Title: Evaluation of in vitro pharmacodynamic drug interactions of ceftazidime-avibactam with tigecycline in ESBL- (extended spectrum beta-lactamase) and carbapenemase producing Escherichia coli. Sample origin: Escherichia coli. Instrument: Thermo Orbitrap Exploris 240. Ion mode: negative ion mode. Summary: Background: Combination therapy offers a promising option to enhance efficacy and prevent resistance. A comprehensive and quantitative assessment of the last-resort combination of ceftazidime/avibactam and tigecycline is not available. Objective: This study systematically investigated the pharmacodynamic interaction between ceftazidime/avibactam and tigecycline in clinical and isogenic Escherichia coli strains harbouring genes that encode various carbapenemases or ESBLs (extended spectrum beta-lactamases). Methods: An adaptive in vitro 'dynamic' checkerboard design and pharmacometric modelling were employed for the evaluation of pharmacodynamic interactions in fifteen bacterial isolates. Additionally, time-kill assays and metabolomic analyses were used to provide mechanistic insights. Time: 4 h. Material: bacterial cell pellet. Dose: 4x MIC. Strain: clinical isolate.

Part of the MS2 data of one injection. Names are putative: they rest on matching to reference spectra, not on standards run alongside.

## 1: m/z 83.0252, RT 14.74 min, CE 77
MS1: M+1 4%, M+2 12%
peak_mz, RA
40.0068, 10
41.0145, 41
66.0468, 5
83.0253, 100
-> Composition C3H3N2O-; not identified further.
Possible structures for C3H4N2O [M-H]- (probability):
1,3-Dihydroimidazol-2-one, O=c1[nH]cc[nH]1 0.28
4H-1,3-oxazol-5-imine, N=C1CN=CO1 0.05
Cyanoacetamide, N#CCC(N)=O 0.05
something else 0.62

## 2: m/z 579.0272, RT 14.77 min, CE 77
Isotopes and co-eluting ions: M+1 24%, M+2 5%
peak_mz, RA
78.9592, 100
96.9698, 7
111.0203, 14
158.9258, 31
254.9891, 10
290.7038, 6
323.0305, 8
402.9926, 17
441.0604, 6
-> Diagnostic: 78.9592 metaphosphate. [M-H]-, C15H22N2O18P2, O=C(O)C1OC(OP(=O)(O)OP(=O)(O)OCC2OC(n3ccc(O)nc3=O)C(O)C2O)C(O)C(O)C1O, Uridine 5'-diphosphoglucuronic acid [level 2] Stereochemistry is not determined.

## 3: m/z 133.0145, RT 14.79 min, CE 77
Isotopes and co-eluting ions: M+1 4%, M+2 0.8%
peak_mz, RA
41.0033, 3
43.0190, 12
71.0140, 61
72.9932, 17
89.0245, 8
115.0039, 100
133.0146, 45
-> Malic acid, C4H6O5, [M-H]-, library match (level 2). SMILES O=C(O)CC(O)C(=O)O

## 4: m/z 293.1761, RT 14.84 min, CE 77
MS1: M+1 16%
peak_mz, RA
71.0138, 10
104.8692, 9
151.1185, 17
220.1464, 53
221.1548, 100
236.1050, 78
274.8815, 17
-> No annotation.

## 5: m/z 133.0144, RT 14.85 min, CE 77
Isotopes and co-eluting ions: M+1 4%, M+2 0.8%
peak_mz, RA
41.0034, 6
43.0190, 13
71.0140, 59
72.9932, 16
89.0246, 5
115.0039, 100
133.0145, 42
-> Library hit: Malic acid; C4H6O5; [M-H]-; O=C(O)CC(O)C(=O)O.

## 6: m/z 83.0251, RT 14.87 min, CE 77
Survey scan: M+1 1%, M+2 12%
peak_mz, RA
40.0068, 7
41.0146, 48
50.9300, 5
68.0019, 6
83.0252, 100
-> Likely formula C3H4N2O ([M-H]-, ion C3H3N2O-).
Possible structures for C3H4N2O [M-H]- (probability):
N-cyanoacetamide, CC(=O)NC#N 0.43
something else 0.57

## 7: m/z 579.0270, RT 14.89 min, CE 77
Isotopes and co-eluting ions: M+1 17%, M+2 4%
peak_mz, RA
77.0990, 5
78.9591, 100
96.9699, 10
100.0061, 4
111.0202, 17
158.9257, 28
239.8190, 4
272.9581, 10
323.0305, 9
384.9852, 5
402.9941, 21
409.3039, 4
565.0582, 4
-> C15H22N2O18P2, [M-H]-: Uridine 5'-diphosphoglucuronic acid or an isomer (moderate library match). O(P(=O)(O)OCC1OC(n2ccc(O)nc2=O)C(O)C1O)P(=O)(O)OC1OC(C(=O)O)C(O)C(O)C1O

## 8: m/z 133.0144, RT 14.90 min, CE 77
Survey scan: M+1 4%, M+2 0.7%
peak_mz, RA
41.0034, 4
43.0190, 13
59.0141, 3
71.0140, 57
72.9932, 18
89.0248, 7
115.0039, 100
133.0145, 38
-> Malic acid, C4H6O5, [M-H]-, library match (level 2). SMILES O=C(O)CC(O)C(=O)O

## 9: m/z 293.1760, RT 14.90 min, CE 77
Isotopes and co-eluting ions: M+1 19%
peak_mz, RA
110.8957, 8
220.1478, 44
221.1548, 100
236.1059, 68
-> Likely formula C17H26O4 ([M-H]-, ion C17H25O4-).
Possible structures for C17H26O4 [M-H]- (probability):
CC(C)(C)C1=CC(O)(CCC(=O)O)C=C(C(C)(C)C)C1=O 0.36
CCOC(=O)C1=CC(O)(C(C)(C)C)C(=O)C(C(C)(C)C)=C1 0.04
(3,5-ditert-butyl-4-hydroxyphenyl) 3-hydroxypropanoate, CC(C)(C)c1cc(OC(=O)CCO)cc(C(C)(C)C)c1O 0.04
something else 0.56

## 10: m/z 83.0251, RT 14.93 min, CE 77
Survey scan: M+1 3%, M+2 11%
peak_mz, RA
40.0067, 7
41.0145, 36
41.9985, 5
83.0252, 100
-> Likely formula C3H4N2O ([M-H]-, ion C3H3N2O-).
Possible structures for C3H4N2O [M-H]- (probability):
N-cyanoacetamide, CC(=O)NC#N 0.32
something else 0.68

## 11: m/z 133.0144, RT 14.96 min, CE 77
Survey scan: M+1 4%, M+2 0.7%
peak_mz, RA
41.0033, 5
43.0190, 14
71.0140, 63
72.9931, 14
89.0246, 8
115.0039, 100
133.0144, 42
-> The precursor loses H2O (water) to 115.0039, CO2 (carbon dioxide) to 89.0246, C2H4O2 (acetic acid) to 72.9931. Level 2: Malic acid | C4H6O5 | [M-H]- | O=C(O)CC(O)C(=O)O

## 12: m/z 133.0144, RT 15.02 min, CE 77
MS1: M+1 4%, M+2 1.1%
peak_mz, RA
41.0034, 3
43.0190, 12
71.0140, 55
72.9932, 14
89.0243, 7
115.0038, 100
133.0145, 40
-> The precursor loses H2O (water) to 115.0038, C2H4O2 (acetic acid) to 72.9932. Neutral formula C4H6O5 ([M-H]-); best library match Malic acid, SMILES O=C(O)CC(O)C(=O)O.

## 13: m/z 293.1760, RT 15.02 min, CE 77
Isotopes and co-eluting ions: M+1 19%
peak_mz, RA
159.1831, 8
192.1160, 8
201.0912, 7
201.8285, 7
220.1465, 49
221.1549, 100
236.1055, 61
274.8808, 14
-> The ion is best explained as C17H25O4-.

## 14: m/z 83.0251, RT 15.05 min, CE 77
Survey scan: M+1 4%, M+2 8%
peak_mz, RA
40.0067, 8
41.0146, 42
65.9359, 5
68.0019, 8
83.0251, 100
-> Likely formula C3H4N2O ([M-H]-, ion C3H3N2O-).
Possible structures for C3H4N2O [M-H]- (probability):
N-cyanoacetamide, CC(=O)NC#N 0.43
something else 0.57

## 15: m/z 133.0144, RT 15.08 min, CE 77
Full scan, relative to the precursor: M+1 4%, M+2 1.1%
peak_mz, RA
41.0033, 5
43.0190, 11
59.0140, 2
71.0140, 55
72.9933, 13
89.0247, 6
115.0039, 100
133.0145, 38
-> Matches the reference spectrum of Malic acid. Formula C4H6O5, ion [M-H]-, structure C(C(=O)O)C(O)C(=O)O.

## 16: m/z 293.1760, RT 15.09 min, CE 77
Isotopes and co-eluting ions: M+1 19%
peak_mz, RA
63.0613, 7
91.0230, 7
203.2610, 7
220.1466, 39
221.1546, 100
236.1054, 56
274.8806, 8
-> The ion is best explained as C17H25O4-.

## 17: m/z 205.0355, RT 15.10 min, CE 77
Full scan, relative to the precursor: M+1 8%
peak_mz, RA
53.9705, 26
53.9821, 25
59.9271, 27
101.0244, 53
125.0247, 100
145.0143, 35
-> Composition C7H9O7-; not identified further.

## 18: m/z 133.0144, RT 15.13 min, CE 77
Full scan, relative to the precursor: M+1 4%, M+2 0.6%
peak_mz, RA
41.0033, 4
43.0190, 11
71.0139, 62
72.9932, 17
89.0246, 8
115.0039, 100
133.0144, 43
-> Losses: H2O (water) to 115.0039. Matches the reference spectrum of Malic acid. Formula C4H6O5, ion [M-H]-, structure O=C(O)CC(O)C(=O)O.

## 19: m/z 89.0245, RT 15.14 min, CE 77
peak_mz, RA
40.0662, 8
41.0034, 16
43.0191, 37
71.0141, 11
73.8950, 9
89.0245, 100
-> Composition C3H5O3-; not identified further.

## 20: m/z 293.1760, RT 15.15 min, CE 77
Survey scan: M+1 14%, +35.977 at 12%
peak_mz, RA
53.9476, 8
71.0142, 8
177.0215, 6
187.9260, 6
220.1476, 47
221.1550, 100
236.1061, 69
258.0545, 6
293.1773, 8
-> Composition C17H25O4-; not identified further.

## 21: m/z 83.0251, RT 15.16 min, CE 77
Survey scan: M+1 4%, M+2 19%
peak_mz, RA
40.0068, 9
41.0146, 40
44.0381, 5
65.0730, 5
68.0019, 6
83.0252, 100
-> Likely formula C3H4N2O ([M-H]-, ion C3H3N2O-).
Possible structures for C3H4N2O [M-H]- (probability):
N-cyanoacetamide, CC(=O)NC#N 0.43
something else 0.57

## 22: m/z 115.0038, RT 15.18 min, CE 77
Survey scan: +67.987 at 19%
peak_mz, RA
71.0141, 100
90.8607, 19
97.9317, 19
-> Likely formula C4H4O4 ([M-H]-, ion C4H3O4-).
Possible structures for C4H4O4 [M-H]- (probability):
Fumaric acid, O=C(O)C=CC(=O)O 0.48
2-methyl-3-oxooxirane-2-carboxylic acid, CC1(C(=O)O)OC1=O 0.06
3-hydroxy-4-oxobut-2-enoic acid, O=CC(O)=CC(=O)O 0.05
something else 0.41

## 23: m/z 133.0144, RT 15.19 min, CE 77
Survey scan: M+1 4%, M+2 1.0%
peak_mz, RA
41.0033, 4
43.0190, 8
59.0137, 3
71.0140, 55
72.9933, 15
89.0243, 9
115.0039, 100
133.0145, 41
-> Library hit: Malic acid; C4H6O5; [M-H]-; O=C(O)CC(O)C(=O)O.

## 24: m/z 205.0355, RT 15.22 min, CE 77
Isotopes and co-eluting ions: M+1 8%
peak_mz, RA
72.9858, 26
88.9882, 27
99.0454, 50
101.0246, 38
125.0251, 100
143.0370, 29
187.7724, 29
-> Main product ions: 125.0251 C6H5O3-, 101.0246 C4H5O3-, 99.0454 C5H7O2-. Likely formula C7H10O7 ([M-H]-, ion C7H9O7-).
Possible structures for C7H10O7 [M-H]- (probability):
3-(carboxymethyl)-3-hydroxypentanedioic acid, O=C(O)CC(O)(CC(=O)O)CC(=O)O 0.29
Homocitric acid, O=C(O)CCC(O)(CC(=O)O)C(=O)O 0.26
something else 0.45

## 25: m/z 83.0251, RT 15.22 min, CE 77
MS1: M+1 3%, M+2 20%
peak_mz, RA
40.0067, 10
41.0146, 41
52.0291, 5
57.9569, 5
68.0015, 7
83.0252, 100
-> Likely formula C3H4N2O ([M-H]-, ion C3H3N2O-).
Possible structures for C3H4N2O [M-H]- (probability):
N-cyanoacetamide, CC(=O)NC#N 0.43
something else 0.57

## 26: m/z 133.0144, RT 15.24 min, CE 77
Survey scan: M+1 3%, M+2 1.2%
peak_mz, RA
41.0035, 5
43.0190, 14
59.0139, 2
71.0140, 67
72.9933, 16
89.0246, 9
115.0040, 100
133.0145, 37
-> Fragments: 115.0040 C4H3O4-, 71.0140 C3H3O2-. [M-H]-, C4H6O5, O=C(O)CC(O)C(=O)O, Malic acid [level 2]

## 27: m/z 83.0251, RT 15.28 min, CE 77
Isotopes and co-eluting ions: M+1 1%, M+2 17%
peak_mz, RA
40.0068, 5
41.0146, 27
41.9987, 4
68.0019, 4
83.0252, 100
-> Likely formula C3H4N2O ([M-H]-, ion C3H3N2O-).
Possible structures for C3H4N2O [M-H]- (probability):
N-cyanoacetamide, CC(=O)NC#N 0.43
something else 0.57

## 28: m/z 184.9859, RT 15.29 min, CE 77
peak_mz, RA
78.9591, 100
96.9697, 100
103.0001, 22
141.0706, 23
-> Likely formula C3H7O7P ([M-H]-, ion C3H6O7P-).
Possible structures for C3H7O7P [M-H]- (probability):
3-phosphoglyceric acid, O=C(O)C(O)COP(=O)(O)O 0.21
2-phosphoglyceric acid, O=C(O)C(CO)OP(=O)(O)O 0.12
something else 0.67

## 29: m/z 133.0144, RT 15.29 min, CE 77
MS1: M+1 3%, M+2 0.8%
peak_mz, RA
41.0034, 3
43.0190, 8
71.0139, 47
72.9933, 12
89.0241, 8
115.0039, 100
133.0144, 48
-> [M-H]- of Malic acid (C4H6O5); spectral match. O=C(O)CC(O)C(=O)O
